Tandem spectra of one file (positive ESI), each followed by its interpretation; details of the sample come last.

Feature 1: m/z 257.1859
{70.065, 2} C4H8N+ loss of C9H17NO3, {72.081, 4} C4H10N+ loss of C9H15NO3, {84.081, 5} C5H10N+ loss of C8H15NO3, {84.960, 2}, {86.096, 5} C5H12N+ loss of C8H13NO3, {89.060, 4}, {96.921, 1}, {98.096, 2} C6H12N+ loss of C7H13NO3, {129.103, 2} C6H13N2O+ loss of C7H12O2, {133.086, 2}, {143.118, 2} C7H15N2O+ loss of C6H10O2, {182.082, 2}, {211.181, 23} C12H23N2O+ loss of CH2O2, {212.184, 2}, {216.951, 4}, {234.961, 4}, {239.149, 2}, {257.186, 100} precursor
Ion formula C13H25N2O3+; adduct and structure open. Retention time: 90 s.

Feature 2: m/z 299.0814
{61.011, 66} C2H5S+, {70.065, 21}, {75.027, 31} C3H7S+, {84.081, 12}, {86.096, 12}, {87.044, 10} C4H7O2+, {89.060, 46}, {91.891, 10}, {97.029, 26} C5H5O2+, {103.021, 14} C4H7OS+ loss of C7H8N4O3, {133.086, 23}, {137.046, 26} C5H5N4O+ loss of C6H10O3S, {145.032, 62} C6H9O2S+ loss of C5H6N4O2, {156.139, 10}, {163.042, 100} C6H11O3S+ loss of C5H4N4O, {177.113, 11}, {181.134, 11}, {283.174, 17}
Formula C11H14N4O4S, ion [M+H]+. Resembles 5'-Methylthioinosine (CSCC1OC(n2cnc3c(=O)nc[nH]c32)C(O)C1O) but not peak for peak; possibly an isomer. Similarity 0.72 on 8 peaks. Retention time: 94 s.

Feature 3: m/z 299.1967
{70.065, 3} C4H8N+, {72.081, 3} C4H10N+, {84.081, 3} C5H10N+, {86.096, 3} C5H12N+, {87.044, 3} C4H7O2+, {89.060, 12}, {91.892, 3}, {101.060, 3} C5H9O2+ loss of C10H18N2O2, {116.071, 2} C5H10NO2+ loss of C10H17NO2, {133.086, 6}, {137.108, 3} C8H13N2+ loss of C7H14O4, {151.123, 3} C9H15N2+ loss of C6H12O4, {181.134, 9} C10H17N2O+ loss of C5H10O3, {199.145, 5} C10H19N2O2+ loss of C5H8O2, {251.175, 8} C14H23N2O2+ loss of CH4O2, {281.186, 5} C15H25N2O3+ loss of H2O, {283.175, 6}, {299.197, 100} precursor
Best ion formula, uncertain: C15H27N2O4+. Retention time: 98 s.

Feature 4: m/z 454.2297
{70.065, 38} C4H8N+, {84.044, 8} C4H6NO+, {86.060, 5} C4H8NO+, {101.071, 25} C4H9N2O+, {114.055, 17} C5H8NO2+, {116.071, 25} C5H10NO2+, {213.124, 100} C10H17N2O3+, {214.127, 11}, {242.114, 7} C10H16N3O4+
Ion formula C20H32N5O7+; adduct and structure open. Retention time: 106 s.

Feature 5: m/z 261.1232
{70.065, 82} C4H8N+ loss of C10H9NO3, {86.096, 16}, {87.015, 5}, {98.060, 14} C5H8NO+ loss of C9H9NO2, {107.049, 13} C7H7O+ loss of C7H10N2O2, {136.076, 88} C8H10NO+ loss of C6H7NO2, {137.079, 10}, {141.102, 7}, {154.005, 5}, {155.081, 11} C7H11N2O2+ loss of C7H6O, {166.086, 7}, {172.809, 5}, {216.032, 6}, {226.108, 7}, {233.128, 9} C13H17N2O2+ loss of CO, {237.908, 8}, {261.123, 100} precursor
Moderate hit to cyclo(tyrosyl-prolyl), O=C1C(Cc2ccc(O)cc2)N=C(O)C2CCCN12; C14H16N2O3 as [M+H]+. The formula is firmer than the structure. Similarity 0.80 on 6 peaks. Retention time: 108 s.

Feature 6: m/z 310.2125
{70.065, 8} C4H8N+, {72.081, 9} C4H10N+, {73.084, 3}, {84.081, 6} C5H10N+, {86.097, 3} C5H12N+, {97.076, 4} C5H9N2+, {114.091, 26} C6H12NO+ loss of C10H16N2O2, {116.071, 4} C5H10NO2+ loss of C11H18N2O, {130.087, 3} C6H12NO2+ loss of C10H16N2O, {178.086, 4} C10H12NO2+ loss of C6H16N2O, {184.097, 6} C9H14NO3+ loss of C7H14N2, {197.019, 5}, {197.129, 15} C10H17N2O2+ loss of C6H11NO, {198.132, 3}, {211.106, 4}, {252.207, 4} C14H26N3O+ loss of C2H2O2, {293.185, 4} C16H25N2O3+ loss of NH3, {310.212, 100} precursor
Ion formula C16H28N3O3+; adduct and structure open. Retention time: 115 s.

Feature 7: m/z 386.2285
{70.065, 16} C4H8N+, {72.081, 5} C4H10N+, {84.081, 5} C5H10N+, {86.096, 6} C5H12N+, {95.060, 8} C5H7N2+, {97.028, 3} C5H5O2+, {110.071, 47} C5H8N3+, {112.087, 7} C5H10N3+, {116.071, 3} C5H10NO2+, {156.077, 24} C6H10N3O2+, {192.065, 3} C10H10NO3+ loss of C8H22N2O3, {217.118, 8} C9H17N2O4+ loss of C9H15NO2, {229.155, 3} C11H21N2O3+ loss of C7H11NO3, {243.134, 3} C11H19N2O4+ loss of C7H13NO2, {340.223, 21} C17H30N3O4+ loss of CH2O2, {341.207, 3} C17H29N2O5+ loss of CH3NO, {341.227, 3}, {386.228, 100} precursor
Best ion formula, uncertain: C18H32N3O6+. Class: Carboxylic acids and derivatives. Retention time: 116 s.

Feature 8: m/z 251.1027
{72.081, 6} C4H10N+ loss of C8H5NO4, {86.096, 8}, {88.039, 12} C3H6NO2+ loss of C9H9NO2, {120.044, 7} C7H6NO+ loss of C5H9NO3, {125.108, 6}, {134.097, 8} C9H12N+ loss of C3H3NO4, {146.097, 19} C10H12N+ loss of C2H3NO4, {147.055, 8} C8H7N2O+ loss of C4H8O3, {150.055, 8} C8H8NO2+ loss of C4H7NO2, {163.087, 9} C9H11N2O+ loss of C3H4O3, {189.102, 7} C11H13N2O+ loss of CH2O3, {192.102, 12} C11H14NO2+ loss of CHNO2, {206.118, 50}, {207.077, 34} C10H11N2O3+ loss of C2H4O, {221.092, 6} C11H13N2O3+ loss of CH2O, {233.092, 55} C12H13N2O3+ loss of H2O, {234.095, 6}, {251.103, 100} precursor
Ion formula C12H15N2O4+; adduct and structure open. Retention time: 117 s.

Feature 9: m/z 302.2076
{70.065, 4} C4H8N+, {72.081, 61} C4H10N+, {86.096, 18} C5H12N+, {132.102, 11} C6H14NO2+ loss of C8H14N2O2, {143.118, 100} C7H15N2O+ loss of C7H13NO3, {144.102, 7}, {144.121, 8}, {171.113, 38}, {231.171, 3}
Level 3: related to the [M+H]+ ion of H-Leu-Ile-OH, CCC(C)C(NC(=O)C(N)CC(C)C)C(=O)O, with +C2H3NO (+57.0215 Da). 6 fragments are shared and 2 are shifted. Ion C14H28N3O4+, neutral C14H27N3O4. Treat the relationship as a lead only. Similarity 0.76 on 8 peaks. Retention time: 127 s.

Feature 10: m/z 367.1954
{70.065, 14} C4H8N+, {72.081, 15} C4H10N+, {84.081, 12} C5H10N+, {86.097, 11} C5H12N+, {114.092, 4} C6H12NO+, {116.071, 7} C5H10NO2+, {120.081, 9} C8H10N+, {136.076, 7} C8H10NO+, {155.043, 42} C4H8N2NaO3+, {159.113, 4} C7H15N2O2+, {208.106, 4} C8H15N3NaO2+ loss of C7H13NO3, {254.111, 35} C9H17N3NaO4+ loss of C6H11NO, {255.114, 4}, {263.102, 10}, {268.127, 43} C10H19N3NaO4+ loss of C5H9NO, {269.130, 4}, {335.123, 11}, {367.195, 100} precursor
C15H28N4NaO5+; most likely C15H28N4O5 as [M+Na]+. No structure assigned. Retention time: 128 s.

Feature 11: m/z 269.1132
{69.070, 8} C5H9+, {70.065, 12} C4H8N+ loss of C8H9NO5, {84.081, 19} C5H10N+ loss of C7H7NO5, {86.096, 14} C5H12N+ loss of C7H5NO5, {95.049, 12} C6H7O+ loss of C6H10N2O4, {130.087, 9} C6H12NO2+ loss of C6H5NO3, {134.097, 77} C9H12N+ loss of C3H5NO5, {161.107, 49} C10H13N2+ loss of C2H4O5, {168.099, 21}, {178.086, 89} C10H12NO2+ loss of C2H5NO3, {179.090, 16}, {197.128, 10} C10H17N2O2+ loss of C2O3, {205.097, 100} C11H13N2O2+ loss of CH2O2 + H2O, {206.101, 8}, {207.101, 10}, {223.108, 12} C11H15N2O3+ loss of CH2O2, {225.122, 22}, {269.113, 19} precursor
C12H17N2O5+; most likely C12H16N2O5 as [M+H]+. No structure assigned. Class: Carboxylic acids and derivatives. Retention time: 129 s.
Chance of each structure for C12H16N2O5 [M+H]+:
0.18 NC(CCCCn1c(C=O)ccc1C(=O)O)C(=O)O (in silico)
0.82 none of these

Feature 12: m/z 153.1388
{69.070, 5} C5H9+ loss of C4H8N2, {72.937, 10}, {80.050, 28} C5H6N+ loss of C4H11N, {84.011, 6}, {84.081, 10} C5H10N+ loss of C4H7N, {86.096, 43} C5H12N+ loss of C4H5N, {93.070, 4}, {102.022, 14}, {107.001, 5}, {109.959, 5}, {111.081, 4}, {112.006, 8}, {113.964, 30}, {130.017, 27}, {131.974, 7}, {136.112, 100} C9H14N+ loss of NH3, {137.115, 8}, {153.139, 23} precursor
Ion formula C9H17N2+; adduct and structure open. Retention time: 131 s.

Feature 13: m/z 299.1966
{70.065, 10} C4H8N+, {72.081, 5} C4H10N+, {84.081, 4} C5H10N+, {86.096, 26} C5H12N+, {89.060, 22}, {116.071, 4} C5H10NO2+ loss of C10H17NO2, {120.081, 5} C8H10N+ loss of C7H17NO4, {121.084, 2}, {130.086, 2} C6H12NO2+ loss of C9H15NO2, {133.086, 10}, {165.000, 5}, {177.112, 3}, {181.134, 5} C10H17N2O+ loss of C5H10O3, {237.160, 2} C13H21N2O2+ loss of C2H6O2, {251.175, 6} C14H23N2O2+ loss of CH4O2, {281.186, 8} C15H25N2O3+ loss of H2O, {283.175, 10}, {299.196, 100} precursor
Best ion formula, uncertain: C15H27N2O4+. Retention time: 133 s.

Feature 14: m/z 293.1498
{70.065, 14} C4H8N+, {72.081, 20} C4H10N+, {84.081, 16} C5H10N+, {86.096, 16} C5H12N+, {114.092, 11} C6H12NO+ loss of C9H9NO3, {129.103, 6} C6H13N2O+ loss of C9H8O3, {130.087, 11} C6H12NO2+ loss of C9H9NO2, {136.062, 8}, {136.076, 16} C8H10NO+ loss of C7H11NO3, {150.128, 9} C10H16N+ loss of C5H5NO4, {162.041, 6}, {163.123, 7} C10H15N2+ loss of C5H6O4, {229.133, 7} C14H17N2O+ loss of CH2O2 + H2O, {275.139, 100} C15H19N2O3+ loss of H2O, {276.143, 13}, {276.207, 18}, {277.155, 11}, {293.149, 58} precursor
Best ion formula, uncertain: C15H21N2O4+. Retention time: 133 s.

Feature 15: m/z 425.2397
{70.065, 54} C4H8N+, {72.081, 26} C4H10N+, {116.071, 18} C5H10NO2+, {213.123, 100} C10H17N2O3+, {214.127, 10}
Ion formula C20H33N4O6+; adduct and structure open. Retention time: 135 s.

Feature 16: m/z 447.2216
{70.065, 89} C4H8N+, {72.081, 37} C4H10N+, {84.081, 36} C5H10N+, {86.096, 85} C5H12N+, {120.081, 14} C8H10N+, {136.076, 11} C8H10NO+, {138.053, 17} C5H9NNaO2+, {189.088, 12} C7H13N2O4+, {207.111, 13} C9H16N2NaO2+, {215.140, 16} C10H19N2O3+, {217.082, 15} C8H13N2O5+, {231.171, 12} C11H23N2O3+, {235.106, 18} C10H16N2NaO3+, {246.091, 11} C17H12NO+, {253.115, 23}, {263.140, 15}, {350.169, 50} C15H25N3NaO5+ loss of C5H7NO, {447.221, 100} precursor
C20H32N4NaO6+; most likely C20H32N4O6 as [M+Na]+. No structure assigned. Retention time: 136 s.
Chance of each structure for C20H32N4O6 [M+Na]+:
0.11 CC(=O)NC(C)C(=O)NC(C(=O)N1CCCC1C(=O)N1CCCC1C(=O)O)C(C)C (in silico)
0.89 none of these

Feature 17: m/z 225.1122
{90.977, 8}, {91.054, 11} C7H7+ loss of C5H10O4, {105.070, 7} C8H9+ loss of C4H8O4, {117.070, 8} C9H9+ loss of C3H8O4, {119.086, 31} C9H11+ loss of C3H6O4, {133.101, 20} C10H13+ loss of C2H4O4, {143.086, 14} C11H11+ loss of CH6O4, {147.081, 49} C10H11O+ loss of C2H6O3, {148.084, 6}, {161.096, 100} C11H13O+ loss of CH2O2 + H2O, {162.099, 7}, {163.112, 13} C11H15O+ loss of CH2O3, {165.091, 6} C10H13O2+ loss of C2H4O2, {179.107, 24} C11H15O2+ loss of CH2O2, {189.091, 99} C12H13O2+ loss of 2 H2O, {190.095, 14}, {207.102, 37} C12H15O3+ loss of H2O, {225.111, 25} precursor
C12H17O4+; most likely C12H16O4 as [M+H]+. No structure assigned. Retention time: 144 s.

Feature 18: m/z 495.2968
{56.050, 9} C3H6N+, {70.065, 12} C4H8N+, {72.081, 11} C4H10N+, {84.081, 36} C5H10N+, {86.096, 15} C5H12N+, {98.096, 21} C6H12N+, {100.076, 45} C5H10NO+, {112.112, 54} C7H14N+, {129.139, 18} C7H17N2+, {155.118, 36} C8H15N2O+, {213.091, 11} C14H13O2+, {225.091, 20} C15H13O2+, {253.086, 11} C16H13O3+, {271.096, 13} C16H15O4+, {421.212, 11} C25H29N2O4+ loss of C3H10N2, {452.254, 12} C26H34N3O4+ loss of C2H5N, {466.270, 22} C27H36N3O4+ loss of CH3N, {495.296, 100} precursor
C28H39N4O4+; most likely C28H38N4O4 as [M+H]+. No structure assigned. Retention time: 146 s.
Chance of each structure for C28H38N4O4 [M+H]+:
0.13 O=C1CC2NCCCNCCCCN(CCCN1)C(=O)CCc1ccc(O)c(c1)Oc1ccc2cc1 (in silico)
0.03 O=C1CC(c2ccc(O)cc2)NCCCNCCCCN(C(=O)C=Cc2ccc(O)cc2)CCCN1
0.84 none of these

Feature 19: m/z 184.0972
{84.960, 20}, {110.060, 14} C6H8NO+ loss of C3H6O2, {113.964, 6}, {114.957, 4}, {117.980, 4}, {122.097, 6} C8H12N+ loss of CH2O3, {123.081, 4}, {124.076, 100} C7H10NO+ loss of C2H4O2, {125.079, 7}, {138.092, 27} C8H12NO+ loss of CH2O2, {143.997, 5}, {166.086, 30} C9H12NO2+ loss of H2O, {184.097, 70} precursor
C9H14NO3+; most likely C9H13NO3 as [M+H]+. No structure assigned. Retention time: 148 s.
Chance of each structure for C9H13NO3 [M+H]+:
0.07 CC1(C)OC(=O)C2C(=O)NCCC21
0.04 O=C(O)CC12CCCN1C(=O)CC2 (in silico)
0.89 none of these

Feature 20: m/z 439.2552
{70.065, 48} C4H8N+, {86.096, 27} C5H12N+, {116.071, 17} C5H10NO2+, {213.124, 100} C10H17N2O3+, {214.127, 11}
C21H35N4O6+; most likely C21H34N4O6 as [M+H]+. No structure assigned. Class: Polypeptides. Retention time: 148 s.

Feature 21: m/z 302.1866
{70.065, 4}, {75.056, 6} C2H7N2O+, {84.081, 3}, {86.096, 72} C5H12N+, {87.100, 3}, {132.102, 19} C6H14NO2+ loss of C11H10N2, {143.118, 100} C7H15N2O+ loss of C10H9NO, {144.121, 7}, {157.133, 6} C8H17N2O+ loss of C9H7NO, {159.092, 4} C10H11N2+ loss of C7H13NO2, {161.060, 7} C10H9O2+ loss of C7H15N3, {171.113, 20} C8H15N2O2+ loss of C9H9N, {180.102, 4}, {203.071, 3}, {221.081, 6}, {302.186, 3} precursor
C17H24N3O2+; most likely C17H23N3O2 as [M+H]+. No structure assigned. Retention time: 153 s.

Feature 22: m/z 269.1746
{81.070, 10} C6H9+ loss of C9H16O4, {93.070, 8} C7H9+ loss of C8H16O4, {95.086, 13} C7H11+ loss of C8H14O4, {107.086, 8} C8H11+ loss of C7H14O4, {109.101, 8} C8H13+ loss of C7H12O4, {119.086, 5} C9H11+ loss of C6H14O4, {133.101, 13} C10H13+ loss of C5H12O4, {135.081, 15} C9H11O+ loss of C6H14O3, {147.117, 6} C11H15+ loss of C4H10O4, {173.133, 8} C13H17+ loss of C2H8O4, {179.107, 25} C11H15O2+ loss of C4H10O2, {193.123, 9} C12H17O2+ loss of C3H8O2, {195.138, 5} C12H19O2+ loss of C3H6O2, {197.118, 31} C11H17O3+ loss of C4H8O, {205.159, 7} C14H21O+ loss of CH2O2 + H2O, {233.154, 16} C15H21O2+ loss of 2 H2O, {251.164, 8} C15H23O3+ loss of H2O, {269.175, 100} precursor
C15H25O4+; most likely C15H24O4 as [M+H]+. No structure assigned. Retention time: 155 s.

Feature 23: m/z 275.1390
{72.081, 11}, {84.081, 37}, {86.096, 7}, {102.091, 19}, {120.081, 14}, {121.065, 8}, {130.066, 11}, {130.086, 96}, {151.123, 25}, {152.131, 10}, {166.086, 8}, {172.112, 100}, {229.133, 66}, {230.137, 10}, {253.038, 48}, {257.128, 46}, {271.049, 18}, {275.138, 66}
Unknown. Retention time: 159 s.

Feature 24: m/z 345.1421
{72.081, 12} C4H10N+, {86.096, 23} C5H12N+, {87.100, 2}, {146.058, 3} C7H9NNaO+ loss of C9H13NO4, {185.165, 13}, {186.169, 2}, {199.181, 3}, {203.056, 1}, {204.063, 33} C9H11NNaO3+ loss of C7H11NO2, {205.067, 3}, {206.043, 3} C8H9NNaO4+ loss of C8H13NO, {207.050, 5} C8H10NNaO4+•, {213.160, 5}, {214.163, 1}, {227.175, 1}, {245.186, 2}, {327.132, 2} C16H20N2NaO4+ loss of H2O, {345.142, 100} precursor
Ion formula C16H22N2NaO5+; adduct and structure open. Another ion of the same compound would help confirm this. Retention time: 163 s.

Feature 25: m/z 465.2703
{70.065, 34} C4H8N+, {72.081, 100} C4H10N+, {84.081, 32} C5H10N+, {86.096, 73} C5H12N+, {116.071, 19} C5H10NO2+, {120.081, 43} C8H10N+, {129.102, 9} C6H13N2O+, {130.087, 8} C6H12NO2+, {132.102, 16} C6H14NO2+, {136.076, 82} C8H10NO+, {143.118, 7} C7H15N2O+, {180.102, 8} C10H14NO2+, {207.113, 70} C11H15N2O2+, {208.116, 11}, {231.170, 52} C11H23N2O3+, {235.108, 69} C12H15N2O3+, {277.118, 8} C14H17N2O4+ loss of C9H20N2O2, {334.176, 15} C17H24N3O4+ loss of C6H13NO2
C23H37N4O6+; most likely C23H36N4O6 as [M+H]+. No structure assigned. Retention time: 163 s.

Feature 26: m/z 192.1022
{59.050, 6} C3H7O+ loss of C8H7NO, {67.055, 6} C5H7+ loss of C6H7NO2, {91.054, 4} C7H7+ loss of C4H7NO2, {95.085, 11} C7H11+ loss of C4H3NO2, {105.070, 4} C8H9+ loss of C3H5NO2, {107.960, 9}, {110.009, 10}, {128.019, 26}, {133.065, 4} C9H9O+ loss of C2H5NO, {133.101, 15} C10H13+ loss of CHNO2, {134.097, 29} C9H12N+ loss of C2H2O2, {135.044, 4} C8H7O2+ loss of C3H7N, {146.060, 4} C9H8NO+ loss of C2H6O, {148.076, 20} C9H10NO+ loss of C2H4O, {151.950, 4}, {164.107, 14} C10H14NO+ loss of CO, {176.144, 4}, {192.102, 100} precursor
Ion formula C11H14NO2+; adduct and structure open. Retention time: 165 s.

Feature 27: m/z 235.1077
{72.081, 2}, {86.096, 5}, {91.890, 2}, {105.070, 3} C8H9+ loss of C4H6N2O3, {124.076, 4} C7H10NO+ loss of C5H5NO2, {126.128, 4}, {147.092, 9} C9H11N2+ loss of C3H4O3, {177.055, 3} C10H9O3+ loss of C2H6N2, {189.103, 12} C11H13N2O+ loss of CH2O2, {189.127, 2}, {190.106, 2}, {191.082, 42} C10H11N2O2+ loss of C2H4O, {192.085, 6}, {203.154, 5}, {217.097, 56} C12H13N2O2+ loss of H2O, {218.101, 9}, {235.108, 100} precursor
Ion formula C12H15N2O3+; adduct and structure open. Retention time: 168 s.

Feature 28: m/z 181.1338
{72.045, 7} C3H6NO+ loss of C7H11N, {72.081, 58} C4H10N+ loss of C6H7NO, {72.937, 9}, {80.050, 6} C5H6N+ loss of C5H11NO, {107.086, 8} C8H11+ loss of C2H6N2O, {111.968, 6}, {113.964, 86}, {114.091, 75} C6H12NO+ loss of C4H5N, {122.060, 7} C7H8NO+ loss of C3H9N, {122.097, 100} C8H12N+ loss of C2H5NO, {123.100, 8}, {131.974, 17}, {139.123, 53} C8H15N2+ loss of C2H2O, {140.126, 4}, {141.959, 23}, {159.969, 11}, {164.107, 10} C10H14NO+ loss of NH3, {181.134, 62} precursor
Ion formula C10H17N2O+; adduct and structure open. Possibly formed in the source. Retention time: 170 s.

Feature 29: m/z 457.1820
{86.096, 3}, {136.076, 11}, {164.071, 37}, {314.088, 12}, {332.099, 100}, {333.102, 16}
Unknown. Retention time: 179 s.

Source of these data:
Source: Homo sapiens
Acquired on: Q Exactive
Preparation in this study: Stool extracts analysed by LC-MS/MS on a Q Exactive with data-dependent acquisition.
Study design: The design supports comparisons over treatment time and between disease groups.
Clinical group: Crohn's disease
Material: feces
Time: week 6
Study: Untargeted Metabolomics Samples UCSD
Repository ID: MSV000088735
